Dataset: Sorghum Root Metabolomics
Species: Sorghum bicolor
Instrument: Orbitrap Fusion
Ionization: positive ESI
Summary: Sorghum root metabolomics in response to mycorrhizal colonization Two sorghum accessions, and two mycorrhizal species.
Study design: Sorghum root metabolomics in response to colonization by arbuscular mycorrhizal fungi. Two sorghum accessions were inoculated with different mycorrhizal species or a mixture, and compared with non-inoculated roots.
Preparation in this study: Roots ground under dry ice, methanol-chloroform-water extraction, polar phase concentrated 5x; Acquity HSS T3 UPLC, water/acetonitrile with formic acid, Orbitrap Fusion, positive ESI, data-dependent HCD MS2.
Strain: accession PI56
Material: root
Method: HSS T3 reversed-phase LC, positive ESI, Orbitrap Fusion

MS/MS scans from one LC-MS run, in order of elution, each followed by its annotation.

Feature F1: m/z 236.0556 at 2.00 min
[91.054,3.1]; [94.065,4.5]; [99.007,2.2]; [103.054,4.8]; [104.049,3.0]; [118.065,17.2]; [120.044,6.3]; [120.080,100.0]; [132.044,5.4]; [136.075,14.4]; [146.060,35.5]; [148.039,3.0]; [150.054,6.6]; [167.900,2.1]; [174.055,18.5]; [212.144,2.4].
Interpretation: Ion formula C11H10NO5+; adduct and structure open.
Annotated peaks: 174.055 = C10H8NO2+ (CH2O3 lost) | 150.054 = C8H8NO2+ (C3H2O3 lost) | 146.060 = C9H8NO+ (C2H2O4 lost) | 136.075 = C8H10NO+ (C3O4 lost) | 132.044 = C8H6NO+ | 120.080 = C8H10N+ | 120.044 = C7H6NO+ | 118.065 = C8H8N+ | 103.054 = C8H7+

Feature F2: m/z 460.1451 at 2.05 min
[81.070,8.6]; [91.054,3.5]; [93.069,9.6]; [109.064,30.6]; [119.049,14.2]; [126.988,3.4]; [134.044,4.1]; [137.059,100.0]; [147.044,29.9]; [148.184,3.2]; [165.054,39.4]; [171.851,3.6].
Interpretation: Ion C19H26NO12+; neutral C19H22O12, RDBE 9; structure open.
Annotated peaks: 165.054 = C9H9O3+ | 147.044 = C9H7O2+ | 137.059 = C8H9O2+ | 119.049 = C8H7O+ | 109.064 = C7H9O+ | 93.069 = C7H9+ | 81.070 = C6H9+

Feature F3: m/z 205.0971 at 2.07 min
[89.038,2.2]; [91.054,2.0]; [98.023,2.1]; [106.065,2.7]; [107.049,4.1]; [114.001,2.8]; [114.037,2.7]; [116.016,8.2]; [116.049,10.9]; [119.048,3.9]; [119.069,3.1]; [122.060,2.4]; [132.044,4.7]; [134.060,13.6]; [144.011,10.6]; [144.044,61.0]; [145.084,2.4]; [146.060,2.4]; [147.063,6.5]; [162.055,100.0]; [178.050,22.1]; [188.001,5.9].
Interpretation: Ion formula C11H13N2O2+; adduct and structure open.
Annotated peaks: 162.055 = C9H8NO2+ (C2H5N lost) | 144.044 = C9H6NO+ (C2H7NO lost) | 134.060 = C8H8NO+ (C3H5NO lost) | 132.044 = C8H6NO+ (C3H7NO lost) | 116.049 = C8H6N+ (C3H7NO2 lost) | 107.049 = C7H7O+ (C4H6N2O lost)

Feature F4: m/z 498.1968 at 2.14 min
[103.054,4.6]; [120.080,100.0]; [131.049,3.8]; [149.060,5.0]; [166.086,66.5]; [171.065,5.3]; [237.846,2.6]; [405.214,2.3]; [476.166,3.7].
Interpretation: Ion formula C23H32NO11+; adduct and structure open.
Annotated peaks: 171.065 = C8H11O4+ | 166.086 = C9H12NO2+ | 149.060 = C9H9O2+ | 120.080 = C8H10N+ | 103.054 = C8H7+

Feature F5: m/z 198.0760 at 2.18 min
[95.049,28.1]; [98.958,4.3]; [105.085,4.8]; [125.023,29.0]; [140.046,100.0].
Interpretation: Ion formula C9H12NO4+; adduct and structure open.
Annotated peaks: 140.046 = C7H8O3+• | 125.023 = C6H5O3+ (C3H7NO lost) | 95.049 = C6H7O+

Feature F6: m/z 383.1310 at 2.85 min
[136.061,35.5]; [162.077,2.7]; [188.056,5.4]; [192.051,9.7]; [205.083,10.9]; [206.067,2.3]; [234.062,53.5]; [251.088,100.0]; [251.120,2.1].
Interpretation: Likely formula C14H18N6O7 ([M+H]+, ion C14H19N6O7+). Class: Purine nucleosides.
Annotated peaks: 251.088 = C9H11N6O3+ | 234.062 = C9H8N5O3+ | 205.083 = C8H9N6O+ | 192.051 = C7H6N5O2+ | 188.056 = C8H6N5O+ | 136.061 = C5H6N5+
Chance of each structure for C14H18N6O7 [M+H]+: NC(=O)CC(Nc1ncnc2c1ncn2C1OC(CO)C(O)C1O)C(=O)O (in silico) 0.20 | NC(CC(=O)O)C(=O)Nc1ncnc2c1ncn2C1OC(CO)C(O)C1O 0.05 | other 0.75

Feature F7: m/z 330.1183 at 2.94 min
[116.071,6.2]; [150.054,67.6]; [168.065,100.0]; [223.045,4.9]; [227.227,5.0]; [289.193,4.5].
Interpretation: Ion formula C14H20NO8+; adduct and structure open.
Annotated peaks: 223.045 = C7H11O8+ | 168.065 = C8H10NO3+ | 150.054 = C8H8NO2+ | 116.071 = C5H10NO2+

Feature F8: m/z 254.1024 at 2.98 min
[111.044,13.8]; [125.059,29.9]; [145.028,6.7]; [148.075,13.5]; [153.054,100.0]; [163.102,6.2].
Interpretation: Likely formula C12H15NO5 ([M+H]+, ion C12H16NO5+).
Annotated peaks: 153.054 = C8H9O3+ | 148.075 = C9H10NO+ | 145.028 = C9H5O2+ | 125.059 = C7H9O2+ | 111.044 = C6H7O2+
Chance of each structure for C12H15NO5 [M+H]+: N-Acetylvanilalanine, COc1cc(CC(NC(C)=O)C(=O)O)ccc1O 0.35 | 2-acetamido-3-(3-hydroxy-4-methoxyphenyl)propanoic acid, COc1ccc(CC(NC(C)=O)C(=O)O)cc1O 0.03 | other 0.62

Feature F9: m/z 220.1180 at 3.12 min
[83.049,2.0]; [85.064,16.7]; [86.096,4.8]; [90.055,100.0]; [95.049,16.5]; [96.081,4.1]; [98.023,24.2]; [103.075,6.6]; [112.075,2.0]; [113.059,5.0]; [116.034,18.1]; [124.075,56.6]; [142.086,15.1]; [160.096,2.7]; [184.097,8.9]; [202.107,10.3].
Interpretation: Likely formula C9H17NO5 ([M+H]+, ion C9H18NO5+).
Annotated peaks: 202.107 = C9H16NO4+ (H2O lost) | 184.097 = C9H14NO3+ (2 H2O lost) | 142.086 = C7H12NO2+ (C2H6O3 lost) | 124.075 = C7H10NO+ (C2H8O4 lost) | 116.034 = C4H6NO3+ | 113.059 = C6H9O2+ | 103.075 = C5H11O2+ | 98.023 = C4H4NO2+ | 96.081 = C6H10N+ | 95.049 = C6H7O+ | 90.055 = C3H8NO2+ | 86.096 = C5H12N+ | 85.064 = C5H9O+
Chance of each structure for C9H17NO5 [M+H]+: pantothenic acid, CC(C)(CO)C(O)C(=O)NCCC(=O)O 0.42 | other 0.58

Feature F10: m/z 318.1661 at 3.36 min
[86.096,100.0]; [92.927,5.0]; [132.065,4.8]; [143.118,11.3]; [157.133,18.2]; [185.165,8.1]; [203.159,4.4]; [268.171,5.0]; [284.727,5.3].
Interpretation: Likely formula C13H23N3O6 ([M+H]+, ion C13H24N3O6+).
Annotated peaks: 185.165 = C10H21N2O+ | 157.133 = C8H17N2O+ | 143.118 = C7H15N2O+ | 132.065 = C5H10NO3+ | 86.096 = C5H12N+

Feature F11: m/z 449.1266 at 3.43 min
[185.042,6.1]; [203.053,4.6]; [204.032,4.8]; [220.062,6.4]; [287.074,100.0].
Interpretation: Likely formula C16H26O13 ([M+Na]+, ion C16H26NaO13+). Class: Organooxygen compounds.
Annotated peaks: 287.074 = C10H16NaO8+ | 203.053 = C6H12NaO6+ | 185.042 = C6H10NaO5+

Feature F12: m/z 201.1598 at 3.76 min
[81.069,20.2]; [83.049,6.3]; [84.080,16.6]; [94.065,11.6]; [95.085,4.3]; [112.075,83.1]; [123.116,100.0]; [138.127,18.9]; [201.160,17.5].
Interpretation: Ion formula C10H21N2O2+; adduct and structure open.
Annotated peaks: 201.160 = C10H21N2O2+ precursor | 138.127 = C9H16N+ (CH5NO2 lost) | 123.116 = C9H15+ (CH6N2O2 lost) | 112.075 = C6H10NO+ (C4H11NO lost) | 95.085 = C7H11+ | 94.065 = C6H8N+ | 84.080 = C5H10N+ | 83.049 = C5H7O+ | 81.069 = C6H9+
